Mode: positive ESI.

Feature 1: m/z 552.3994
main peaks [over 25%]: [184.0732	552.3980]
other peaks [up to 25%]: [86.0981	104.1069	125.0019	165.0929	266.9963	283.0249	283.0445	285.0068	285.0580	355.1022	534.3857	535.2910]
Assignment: LPC 20:0, C28H58NO7P, [M+H]+; lysophosphatidylcholine by its class-specific fragments. Retention 190 s.
Fragment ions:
  184.0732 = C5H15NO4P+
  552.3980 = precursor

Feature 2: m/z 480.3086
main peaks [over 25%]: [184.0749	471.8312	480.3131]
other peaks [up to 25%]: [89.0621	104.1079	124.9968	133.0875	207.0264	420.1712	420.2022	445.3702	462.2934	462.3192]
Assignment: lysophosphatidylcholine; LPC 15:1; C23H46NO7P; [M+H]+. Retention 68 s.
Fragment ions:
  104.1079 = C5H14NO+
  184.0749 = C12H10NO+
  480.3131 = precursor

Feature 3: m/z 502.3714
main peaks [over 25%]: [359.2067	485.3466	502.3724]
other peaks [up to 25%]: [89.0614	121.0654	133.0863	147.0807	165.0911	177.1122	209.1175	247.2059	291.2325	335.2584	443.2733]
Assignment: Ion C27H52NO7+, likely [M+NH4]+ of C27H48O7; structure open. Class: Benzene and substituted derivatives. Confidence 0.90. Retention 94 s.
Candidates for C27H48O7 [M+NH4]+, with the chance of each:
  CCCCCCC(C)(C)c1ccc(OCCOCCOCCOCCOCCOCCO)cc1, p=13%
  CCCCCCCCCc1ccc(OCCOCCOCCOCCOCCOCCO)cc1, p=12%
  not listed, p=75%
Fragment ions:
  121.0654 = C8H9O+
  165.0911 = C10H13O2+
  209.1175 = C12H17O3+
  247.2059 = C17H27O+
  359.2067 = C18H31O7+
  485.3466 = C27H49O7+
  502.3724 = precursor

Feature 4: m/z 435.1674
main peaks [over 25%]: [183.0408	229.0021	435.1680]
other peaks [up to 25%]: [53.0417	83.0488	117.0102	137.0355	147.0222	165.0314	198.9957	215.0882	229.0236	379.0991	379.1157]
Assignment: Ion C19H33O7P2+, likely [M+H]+ of C19H32O7P2; structure open. Confidence 0.93. Retention 121 s.
Candidates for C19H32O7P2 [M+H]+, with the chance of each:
  CC(C)(C)c1ccc(OP2OCC(CO)(COP(O)O)CO2)c(C(C)(C)C)c1 (in silico), p=20%
  not listed, p=80%
Fragment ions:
  165.0314 = C5H10O4P+
  229.0021 = C5H11O6P2+
  435.1680 = precursor

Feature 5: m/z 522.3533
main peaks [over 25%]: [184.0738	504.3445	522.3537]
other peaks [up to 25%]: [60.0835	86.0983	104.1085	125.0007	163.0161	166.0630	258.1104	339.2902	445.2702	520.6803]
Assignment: LPC 18:1, C26H52NO7P, [M+H]+; lysophosphatidylcholine by its class-specific fragments. Retention 107 s.
Fragment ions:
  125.0007 = C2H6O4P+
  184.0738 = C5H15NO4P+
  258.1104 = C8H21NO6P+
  339.2902 = C21H39O3+
  445.2702 = C23H42O6P+
  504.3445 = C26H51NO6P+
  522.3537 = precursor

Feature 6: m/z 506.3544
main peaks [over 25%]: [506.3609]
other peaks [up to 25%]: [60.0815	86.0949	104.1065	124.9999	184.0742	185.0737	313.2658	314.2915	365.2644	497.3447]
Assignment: [M+H]+ of LPC O-18:2, C26H52NO6P. Confidence 0.91. Retention 99 s.
Fragment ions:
  104.1065 = C5H14NO+
  124.9999 = C2H6O4P+
  184.0742 = C5H15NO4P+
  506.3609 = precursor

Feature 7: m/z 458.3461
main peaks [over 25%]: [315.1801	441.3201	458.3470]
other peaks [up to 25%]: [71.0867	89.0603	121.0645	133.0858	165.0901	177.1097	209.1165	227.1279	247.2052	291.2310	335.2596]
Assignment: Ion C25H48NO6+, likely [M+NH4]+ of C25H44O6; structure open. Class: Benzene and substituted derivatives. Confidence 0.99. Retention 91 s.
Candidates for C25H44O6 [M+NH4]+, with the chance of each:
  CCCCCCC(C)(C)c1ccc(OCCOCCOCCOCCOCCO)cc1, p=50%
  CCCCCCCCCc1ccc(OCCOCCOCCOCCOCCO)cc1, p=6%
  CCC(C)CCC(CC)c1ccc(OCCOCCOCCOCCOCCO)cc1, p=4%
  CCCCCC(C)(CC)c1ccc(OCCOCCOCCOCCOCCO)cc1, p=4%
  not listed, p=36%
Fragment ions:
  121.0645 = C8H9O+
  165.0901 = C10H13O2+
  209.1165 = C12H17O3+
  247.2052 = C17H27O+
  315.1801 = C16H27O6+
  441.3201 = C25H45O6+
  458.3470 = precursor

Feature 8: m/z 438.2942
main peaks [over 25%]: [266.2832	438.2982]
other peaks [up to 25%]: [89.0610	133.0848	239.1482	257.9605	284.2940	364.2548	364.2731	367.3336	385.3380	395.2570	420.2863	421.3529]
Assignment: C21H44NO6P, [M+H]+: LPE O-16:1 or an isomer (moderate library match). The chain is known only by its carbons and double bonds. Retention 124 s.
Fragment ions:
  266.2832 = C18H36N+
  284.2940 = C18H38NO+
  420.2863 = C21H43NO5P+
  438.2982 = precursor

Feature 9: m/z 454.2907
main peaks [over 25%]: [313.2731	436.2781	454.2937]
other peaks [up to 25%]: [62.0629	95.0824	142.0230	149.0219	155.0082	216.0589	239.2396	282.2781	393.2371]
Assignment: Level 3: LPE 16:0 | C21H44NO7P | [M+H]+. The spectrum gives chain length, not branching or attachment site. Retention 106 s.
Fragment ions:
  282.2781 = C18H36NO+
  313.2731 = C19H37O3+
  454.2937 = precursor

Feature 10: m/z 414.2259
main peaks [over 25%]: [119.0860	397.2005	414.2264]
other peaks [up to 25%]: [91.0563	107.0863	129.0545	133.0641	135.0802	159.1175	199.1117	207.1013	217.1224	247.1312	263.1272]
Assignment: Composition C24H32NO5+; not identified further. Confidence 0.99. Retention 57 s.
Fragment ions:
  107.0863 = C8H11+
  119.0860 = C9H11+
  129.0545 = C6H9O3+
  133.0641 = C9H9O+
  135.0802 = C9H11O+
  263.1272 = C15H19O4+
  397.2005 = C24H29O5+
  414.2264 = precursor

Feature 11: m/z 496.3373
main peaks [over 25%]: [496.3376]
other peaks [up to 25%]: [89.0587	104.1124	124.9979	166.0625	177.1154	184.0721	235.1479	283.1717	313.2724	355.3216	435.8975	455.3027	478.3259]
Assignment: Composition C24H51NO7P+; not identified further. Confidence 1.00. Retention 183 s.
Fragment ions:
  166.0625 = C5H13NO3P+
  184.0721 = C9H12O4+•
  235.1479 = C18H19+
  313.2724 = C19H37O3+
  355.3216 = C22H43O3+
  496.3376 = precursor

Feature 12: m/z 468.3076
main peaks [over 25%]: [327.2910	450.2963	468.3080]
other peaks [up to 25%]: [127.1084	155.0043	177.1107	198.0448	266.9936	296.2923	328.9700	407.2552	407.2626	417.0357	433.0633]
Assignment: Fragments are those of a lysophosphatidylethanolamine. Mass fits LPE 17:0, C22H46NO7P, as [M+H]+. Retention 126 s.
Fragment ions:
  327.2910 = C20H39O3+
  407.2552 = C20H40O6P+
  450.2963 = C22H45NO6P+
  468.3080 = precursor

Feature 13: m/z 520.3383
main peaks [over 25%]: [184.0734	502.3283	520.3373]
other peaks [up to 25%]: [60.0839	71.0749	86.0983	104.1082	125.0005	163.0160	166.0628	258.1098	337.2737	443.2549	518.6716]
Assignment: LPC 18:2, C26H50NO7P, [M+H]+; lysophosphatidylcholine by its class-specific fragments. Retention 84 s.
Fragment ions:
  125.0005 = C2H6O4P+
  166.0628 = C5H13NO3P+
  184.0734 = C5H15NO4P+
  258.1098 = C8H21NO6P+
  337.2737 = C21H37O3+
  443.2549 = C23H40O6P+
  502.3283 = C26H49NO6P+
  520.3373 = precursor

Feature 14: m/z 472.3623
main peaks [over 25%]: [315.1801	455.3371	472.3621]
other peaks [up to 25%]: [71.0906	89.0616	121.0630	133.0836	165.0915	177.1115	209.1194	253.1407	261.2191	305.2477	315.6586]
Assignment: Ion C26H50NO6+, likely [M+NH4]+ of C26H46O6; structure open. Confidence 0.98. Retention 111 s.
Fragment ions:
  165.0915 = C10H13O2+
  315.1801 = C16H27O6+
  455.3371 = C26H47O6+
  472.3621 = precursor

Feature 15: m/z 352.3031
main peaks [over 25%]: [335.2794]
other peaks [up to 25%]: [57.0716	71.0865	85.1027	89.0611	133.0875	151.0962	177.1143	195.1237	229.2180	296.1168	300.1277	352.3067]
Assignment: Ion C18H42NO5+, likely [M+NH4]+ of C18H38O5; structure open. Confidence 0.92. Retention 75 s.
Candidates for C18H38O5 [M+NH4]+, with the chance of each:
  2-[2-[2-(2-decoxyethoxy)ethoxy]ethoxy]ethanol, CCCCCCCCCCOCCOCCOCCOCCO, p=49%
  2-[2-[2-[2-(8-methylnonoxy)ethoxy]ethoxy]ethoxy]ethanol, CC(C)CCCCCCCOCCOCCOCCOCCO, p=4%
  not listed, p=47%
Fragment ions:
  195.1237 = C8H19O5+
  335.2794 = C18H39O5+
  352.3067 = precursor

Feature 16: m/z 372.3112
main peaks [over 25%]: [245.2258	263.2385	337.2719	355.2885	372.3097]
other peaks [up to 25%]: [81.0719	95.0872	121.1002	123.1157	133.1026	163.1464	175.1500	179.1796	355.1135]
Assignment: [M+NH4]+ of MG 18:2, C21H38O4. Confidence 0.96. Retention 144 s.
Fragment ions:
  121.1002 = C9H13+
  179.1796 = C13H23+
  245.2258 = C18H29+
  263.2385 = C18H31O+
  337.2719 = C21H37O3+
  372.3097 = precursor

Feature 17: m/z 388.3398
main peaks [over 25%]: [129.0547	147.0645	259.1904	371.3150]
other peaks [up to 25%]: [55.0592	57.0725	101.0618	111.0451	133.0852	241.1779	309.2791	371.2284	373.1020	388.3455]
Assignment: Composition C22H46NO4+; not identified further. Confidence 1.00. Retention 213 s.
Fragment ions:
  111.0451 = C6H7O2+
  129.0547 = C6H9O3+
  147.0645 = C6H11O4+
  259.1904 = C14H27O4+
  309.2791 = C20H37O2+
  371.3150 = C22H43O4+
  388.3455 = precursor

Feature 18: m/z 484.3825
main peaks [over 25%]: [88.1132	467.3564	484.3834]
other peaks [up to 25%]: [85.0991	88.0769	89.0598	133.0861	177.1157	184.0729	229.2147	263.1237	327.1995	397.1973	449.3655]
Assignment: Composition C24H54NO8+; not identified further. Confidence 0.97. Retention 70 s.
Fragment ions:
  89.0598 = C4H9O2+
  133.0861 = C6H13O3+
  177.1157 = C11H15NO+•
  184.0729 = C9H12O4+•
  467.3564 = C24H51O8+
  484.3834 = precursor

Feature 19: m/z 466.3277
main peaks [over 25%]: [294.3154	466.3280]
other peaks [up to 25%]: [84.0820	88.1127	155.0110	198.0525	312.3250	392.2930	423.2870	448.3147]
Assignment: Ion C23H49NO6P+, likely [M+H]+ of C23H48NO6P; structure open. Class: Glycerophospholipids. Confidence 0.98. Retention 176 s.
Fragment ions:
  155.0110 = C3H8O5P+
  294.3154 = C20H40N+
  312.3250 = C20H42NO+
  392.2930 = C20H43NO4P+
  423.2870 = C21H44O6P+
  466.3280 = precursor

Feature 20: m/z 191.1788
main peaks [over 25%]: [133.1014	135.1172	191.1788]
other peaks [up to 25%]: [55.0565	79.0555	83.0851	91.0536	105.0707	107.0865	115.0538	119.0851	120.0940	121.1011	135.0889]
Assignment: Composition C14H23+; not identified further. Confidence 0.99. Retention 55 s.
Fragment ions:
  83.0851 = C6H11+
  91.0536 = C7H7+
  105.0707 = C8H9+
  107.0865 = C8H11+
  119.0851 = C9H11+
  120.0940 = C9H12+•
  121.1011 = C9H13+
  133.1014 = C10H13+
  135.1172 = C10H15+
  191.1788 = precursor

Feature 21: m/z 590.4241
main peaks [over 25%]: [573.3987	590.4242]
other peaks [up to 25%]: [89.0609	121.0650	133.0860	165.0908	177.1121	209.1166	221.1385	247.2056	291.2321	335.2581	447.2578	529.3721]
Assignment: Ion C31H60NO9+, likely [M+NH4]+ of C31H56O9; structure open. Confidence 0.95. Retention 84 s.
Candidates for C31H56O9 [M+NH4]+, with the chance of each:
  CCCCCCCCCc1ccc(OCCOCCOCCOCCOCCOCCOCCOCCO)cc1, p=43%
  CCCCCCC(C)(C)c1ccc(OCCOCCOCCOCCOCCOCCOCCOCCO)cc1, p=11%
  CCCCC(CCCC)c1ccc(OCCOCCOCCOCCOCCOCCOCCOCCO)cc1, p=4%
  CCC(C)CCC(CC)c1ccc(OCCOCCOCCOCCOCCOCCOCCOCCO)cc1, p=4%
  not listed, p=38%
Fragment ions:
  165.0908 = C10H13O2+
  247.2056 = C17H27O+
  291.2321 = C19H31O2+
  447.2578 = C22H39O9+
  573.3987 = C31H57O9+
  590.4242 = precursor

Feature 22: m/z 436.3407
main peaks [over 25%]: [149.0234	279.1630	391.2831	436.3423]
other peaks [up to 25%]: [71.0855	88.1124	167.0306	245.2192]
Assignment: Ion C26H46NO4+, likely [M+NH4]+ of C26H42O4; structure open. Class: Benzene and substituted derivatives. Confidence 0.94. Retention 212 s.
Fragment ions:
  71.0855 = C5H11+
  149.0234 = C8H5O3+
  391.2831 = C24H39O4+
  436.3423 = precursor

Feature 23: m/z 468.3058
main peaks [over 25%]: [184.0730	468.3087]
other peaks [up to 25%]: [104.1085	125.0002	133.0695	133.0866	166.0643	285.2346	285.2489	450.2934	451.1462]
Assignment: lysophosphatidylcholine; LPC 14:0; C22H46NO7P; [M+H]+. Branching and the place of the chain on the backbone are not determined. Retention 66 s.
Fragment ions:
  184.0730 = C5H15NO4P+
  468.3087 = precursor

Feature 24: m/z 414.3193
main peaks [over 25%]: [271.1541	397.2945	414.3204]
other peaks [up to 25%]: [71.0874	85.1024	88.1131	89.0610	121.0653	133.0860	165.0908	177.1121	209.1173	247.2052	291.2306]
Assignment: Composition C23H44NO5+; not identified further. Confidence 1.00. Retention 93 s.
Fragment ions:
  121.0653 = C8H9O+
  165.0908 = C10H13O2+
  209.1173 = C12H17O3+
  271.1541 = C14H23O5+
  397.2945 = C23H41O5+
  414.3204 = precursor

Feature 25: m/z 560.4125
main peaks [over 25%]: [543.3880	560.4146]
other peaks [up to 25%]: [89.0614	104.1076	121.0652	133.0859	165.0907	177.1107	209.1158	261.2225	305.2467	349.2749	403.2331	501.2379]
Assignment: Ion C30H58NO8+, likely [M+NH4]+ of C30H54O8; structure open. Confidence 0.95. Retention 104 s.
Candidates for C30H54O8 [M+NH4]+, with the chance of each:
  CCCCCCCCCCc1ccc(OCCOCCOCCOCCOCCOCCOCCO)cc1 (in silico), p=11%
  CCCCCCCC(C)(C)c1ccc(OCCOCCOCCOCCOCCOCCOCCO)cc1 (in silico), p=4%
  not listed, p=85%
Fragment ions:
  121.0652 = C8H9O+
  165.0907 = C10H13O2+
  261.2225 = C18H29O+
  305.2467 = C20H33O2+
  403.2331 = C20H35O8+
  543.3880 = C30H55O8+
  560.4146 = precursor

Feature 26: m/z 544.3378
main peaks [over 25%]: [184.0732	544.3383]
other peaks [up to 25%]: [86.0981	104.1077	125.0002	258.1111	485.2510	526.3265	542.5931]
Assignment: [M+H]+ of LPC 20:4, C28H50NO7P (rule-based lipid annotation). Double-bond position and branching are not determined. Retention 84 s.
Fragment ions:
  104.1077 = C5H14NO+
  125.0002 = C2H6O4P+
  184.0732 = C5H15NO4P+
  526.3265 = C28H49NO6P+
  544.3383 = precursor

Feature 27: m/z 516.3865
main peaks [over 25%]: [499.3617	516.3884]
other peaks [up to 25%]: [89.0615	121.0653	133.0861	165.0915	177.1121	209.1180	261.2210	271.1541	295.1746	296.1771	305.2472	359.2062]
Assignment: Ion C28H54NO7+, likely [M+NH4]+ of C28H50O7; structure open. Confidence 0.96. Retention 106 s.
Candidates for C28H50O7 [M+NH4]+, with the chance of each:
  CCCCCCCCCCc1ccc(OCCOCCOCCOCCOCCOCCO)cc1, p=19%
  not listed, p=81%
Fragment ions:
  121.0653 = C8H9O+
  165.0915 = C10H13O2+
  209.1180 = C12H17O3+
  261.2210 = C18H29O+
  271.1541 = C14H23O5+
  295.1746 = C13H27O7+
  359.2062 = C18H31O7+
  499.3617 = C28H51O7+
  516.3884 = precursor

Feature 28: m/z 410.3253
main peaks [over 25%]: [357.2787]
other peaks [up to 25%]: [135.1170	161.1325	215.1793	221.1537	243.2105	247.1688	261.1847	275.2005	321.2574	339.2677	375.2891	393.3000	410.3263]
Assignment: [M+NH4]+ of C24H40O4: ChenoDeoxyCholic acid, CC(CCC(=O)O)C1CCC2C3C(O)CC4CC(O)CCC4(C)C3CCC12C, or an isomer much like it. Class: Steroids and steroid derivatives. Confidence 0.96. Retention 43 s.
Candidates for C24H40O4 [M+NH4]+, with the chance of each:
  Deoxycholic acid, CC(CCC(=O)O)C1CCC2C3CCC4CC(O)CCC4(C)C3CC(O)C12C, p=30%
  ChenoDeoxyCholic acid, CC(CCC(=O)O)C1CCC2C3C(O)CC4CC(O)CCC4(C)C3CCC12C, p=11%
  Hyodeoxycholic acid, CC(CCC(=O)O)C1CCC2C3CC(O)C4CC(O)CCC4(C)C3CCC12C, p=9%
  11beta,12beta-Dihydroxy-5beta-cholan-24-oic Acid, CC(CCC(=O)O)C1CCC2C3CCC4CCCCC4(C)C3C(O)C(O)C12C, p=5%
  CC(CCC(=O)O)C1CCC2C3CCC4CC(O)CCC4(C)C3C(O)CC12C, p=5%
  not listed, p=40%
Fragment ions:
  215.1793 = C16H23+
  321.2574 = C24H33+
  339.2677 = C24H35O+
  357.2787 = C24H37O2+
  375.2891 = C24H39O3+
  410.3263 = precursor

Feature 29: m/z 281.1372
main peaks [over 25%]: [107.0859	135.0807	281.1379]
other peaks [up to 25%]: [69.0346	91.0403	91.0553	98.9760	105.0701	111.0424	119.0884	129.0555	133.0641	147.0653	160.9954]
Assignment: Composition C15H21O5+; not identified further. Confidence 0.99. Retention 40 s.
Fragment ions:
  69.0346 = C4H5O+
  91.0553 = C7H7+
  105.0701 = C8H9+
  107.0859 = C8H11+
  129.0555 = C6H9O3+
  133.0641 = C9H9O+
  135.0807 = C9H11O+
  147.0653 = C6H11O4+
  281.1379 = precursor

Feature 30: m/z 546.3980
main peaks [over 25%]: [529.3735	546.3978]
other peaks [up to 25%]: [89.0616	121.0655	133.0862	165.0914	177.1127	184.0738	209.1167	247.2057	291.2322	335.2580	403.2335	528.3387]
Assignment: Ion C29H56NO8+, likely [M+NH4]+ of C29H52O8; structure open. Confidence 0.99. Retention 86 s.
Candidates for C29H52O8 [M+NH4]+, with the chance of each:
  CCCCCCC(C)(C)c1ccc(OCCOCCOCCOCCOCCOCCOCCO)cc1, p=31%
  CCCCCCCCCc1ccc(OCCOCCOCCOCCOCCOCCOCCO)cc1, p=15%
  CCC(C)CCC(CC)c1ccc(OCCOCCOCCOCCOCCOCCOCCO)cc1, p=5%
  CC(C)CCCCCCc1ccc(OCCOCCOCCOCCOCCOCCOCCO)cc1, p=4%
  not listed, p=45%
Fragment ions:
  121.0655 = C8H9O+
  165.0914 = C10H13O2+
  184.0738 = C9H12O4+•
  209.1167 = C12H17O3+
  247.2057 = C17H27O+
  291.2322 = C19H31O2+
  403.2335 = C20H35O8+
  529.3735 = C29H53O8+
  546.3978 = precursor

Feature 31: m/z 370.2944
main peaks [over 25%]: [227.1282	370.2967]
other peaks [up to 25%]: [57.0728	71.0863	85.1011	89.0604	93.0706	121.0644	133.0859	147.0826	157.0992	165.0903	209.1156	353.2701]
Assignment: Ion C21H40NO4+, likely [M+NH4]+ of C21H36O4; structure open. Confidence 0.99. Retention 98 s.
Candidates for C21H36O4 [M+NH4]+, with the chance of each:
  CCCCCCC(C)(C)c1ccc(OCCOCCOCCO)cc1, p=43%
  2-[2-[2-(4-nonylphenoxy)ethoxy]ethoxy]ethanol, CCCCCCCCCc1ccc(OCCOCCOCCO)cc1, p=3%
  not listed, p=54%
Fragment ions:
  71.0863 = C5H11+
  121.0644 = C8H9O+
  165.0903 = C10H13O2+
  227.1282 = C12H19O4+
  353.2701 = C21H37O4+
  370.2967 = precursor

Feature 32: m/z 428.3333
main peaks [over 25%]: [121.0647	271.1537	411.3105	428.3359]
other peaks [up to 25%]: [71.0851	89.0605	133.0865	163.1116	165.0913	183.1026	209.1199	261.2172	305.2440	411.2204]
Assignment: Ion C24H46NO5+, likely [M+NH4]+ of C24H42O5; structure open. Confidence 0.98. Retention 108 s.
Fragment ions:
  71.0851 = C5H11+
  121.0647 = C8H9O+
  163.1116 = C11H15O+
  165.0913 = C10H13O2+
  183.1026 = C10H15O3+
  271.1537 = C14H23O5+
  411.3105 = C24H43O5+
  428.3359 = precursor

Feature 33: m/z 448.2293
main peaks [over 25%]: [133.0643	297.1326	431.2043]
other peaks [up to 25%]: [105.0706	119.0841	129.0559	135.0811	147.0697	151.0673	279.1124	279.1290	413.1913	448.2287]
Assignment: Ion C24H34NO7+, likely [M+NH4]+ of C24H30O7; structure open. Confidence 0.97. Retention 38 s.
Fragment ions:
  105.0706 = C8H9+
  133.0643 = C9H9O+
  135.0811 = C9H11O+
  297.1326 = C15H21O6+
  431.2043 = C24H31O7+
  448.2287 = precursor

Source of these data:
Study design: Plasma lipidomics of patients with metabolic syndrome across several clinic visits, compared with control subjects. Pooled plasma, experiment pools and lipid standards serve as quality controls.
Run type: pooled QC
Data set: Metabolomics Workbench ST000663 - GNPS - Metabolic Syndrome Plasma Lipidomics
Repository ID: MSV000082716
